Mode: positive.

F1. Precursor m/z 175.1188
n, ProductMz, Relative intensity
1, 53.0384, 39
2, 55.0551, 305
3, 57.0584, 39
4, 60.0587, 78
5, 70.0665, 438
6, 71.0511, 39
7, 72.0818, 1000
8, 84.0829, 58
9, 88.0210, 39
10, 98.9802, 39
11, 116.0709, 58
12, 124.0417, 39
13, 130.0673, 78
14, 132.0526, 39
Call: Ion C6H15N4O2+, likely [M+H]+ of C6H14N4O2; structure open. Eluted at 4.5 min.
Candidates for C6H14N4O2 [M+H]+, with the chance of each: 0.27 Arginine, NC(N)=NCCCC(N)C(=O)O | 0.73 other

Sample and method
Organism: Homo sapiens
Mass spectrometer: ABI Sciex 6600 TripleTOF
Strain: MCF-7
Genotype: YEATS5 knockdown
Material: breast cancer cells
Sample metadata: sample source: MCF-7 cell; chromatography: Reversed phase; ACQUITY UPLC BEH Amide (100 x 2.1mm,1.7um)
Study: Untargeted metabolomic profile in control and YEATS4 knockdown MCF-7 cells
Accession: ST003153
